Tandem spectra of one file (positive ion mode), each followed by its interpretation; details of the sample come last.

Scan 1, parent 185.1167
55.0179 8 (C3H3O+)
55.0543 75 (C4H7+)
67.0541 17 (C5H7+)
69.0333 9 (C4H5O+)
69.0696 16 (C5H9+)
71.0489 7 (C4H7O+)
79.0538 22 (C6H7+)
81.0695 21 (C6H9+)
83.0851 49 (C6H11+)
93.0695 12 (C7H9+ (loss of C3H8O3))
97.0644 14 (C6H9O+ (loss of C4H8O2))
97.1007 100 (C7H13+ (loss of C3H4O3))
107.0850 42 (C8H11+ (loss of C2H6O3))
111.0435 9
114.9557 7
116.9714 12
117.9792 25
125.0592 19
125.0955 55 (C8H13O+ (loss of C2H4O2))
132.9663 11
135.0797 8 (C9H11O+ (loss of CH6O2))
153.0902 12
Assignment: Level 3: related to the [M+H-H2O]+ ion of Azelaic acid, O=C(O)CCCCCCCC(=O)O, with +CH2 (+14.0157 Da). That gives C10H17O3+. Treat the relationship as a lead only. Eluted at 381 s.

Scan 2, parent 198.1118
57.0698 10 (C4H9+)
67.0540 5 (C5H7+)
69.0697 5 (C5H9+)
70.0648 7 (C4H8N+)
71.0852 7 (C5H11+)
84.0439 8 (C4H6NO+)
86.0596 100 (C4H8NO+)
86.0960 11 (C5H12N+)
95.0849 5 (C7H11+)
96.0438 12 (C5H6NO+)
96.0882 6
100.0751 67 (C5H10NO+ (loss of C5H6O2))
110.0593 6 (C6H8NO+ (loss of C4H8O2))
112.0752 5 (C6H10NO+ (loss of C4H6O2))
113.0590 5 (C6H9O2+ (loss of C4H7NO))
114.0544 58 (C5H8NO2+ (loss of C5H8O))
124.1116 5 (C8H14N+ (loss of C2H2O3))
138.0908 10 (C8H12NO+ (loss of C2H4O2))
142.0492 31 (C6H8NO3+ (loss of C4H8))
152.1061 59 (C9H14NO+ (loss of CH2O2))
170.1163 31 (C9H16NO2+ (loss of CO))
198.1106 23 (C10H16NO3+ (precursor))
Assignment: The ion is C10H16NO3+. Confidence 0.99. Eluted at 382 s.

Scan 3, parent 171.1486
55.0543 6 (C4H7+)
72.0441 66 (C3H6NO+ (loss of C6H13N))
83.0851 18 (C6H11+ (loss of C3H8N2O))
89.0704 93 (C3H9N2O+ (loss of C6H10))
171.1482 100 (C9H19N2O+ (precursor))
Assignment: Ion C9H19N2O+, likely [M+H]+ of C9H18N2O; structure open. Confidence 0.90. Eluted at 387 s.
Structure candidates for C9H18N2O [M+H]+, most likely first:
3-Cyclohexyl-1,1-dimethylurea, CN(C)C(=O)NC1CCCCC1 28%
other 72%

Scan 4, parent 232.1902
57.0699 3 (C4H9+)
60.0444 1
71.0853 3 (C5H11+)
73.0282 8 (C3H5O2+)
86.0594 1
102.0545 18 (C4H8NO2+)
116.0701 53 (C5H10NO2+)
154.1583 1
155.9740 1
170.1897 3 (C11H24N+ (loss of CH2O3))
186.0904 4
214.1790 3 (C12H24NO2+ (loss of H2O))
226.9532 1
232.1897 100 (C12H26NO3+ (precursor))
Assignment: The ion is C12H26NO3+. Confidence 0.99. Eluted at 389 s.

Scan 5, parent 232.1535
69.0696 5 (C5H9+)
88.0752 2
95.0850 5 (C7H11+)
97.0642 16 (C6H9O+)
101.0955 13 (C6H13O+)
113.0954 9 (C7H13O+)
129.0902 100 (C7H13O2+)
155.1057 53 (C9H15O2+ (loss of C2H7NO2))
157.0850 29 (C8H13O3+ (loss of C3H9NO))
165.0900 2
197.1160 4
215.1266 18 (C11H19O4+ (loss of NH3))
Assignment: The ion is C11H22NO4+. Confidence 1.00. Eluted at 400 s.

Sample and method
Source given for the study: environmental samples
Sample metadata: extract: PPL solid-phase extraction; method: laboratory 16; material: algae extract
Study: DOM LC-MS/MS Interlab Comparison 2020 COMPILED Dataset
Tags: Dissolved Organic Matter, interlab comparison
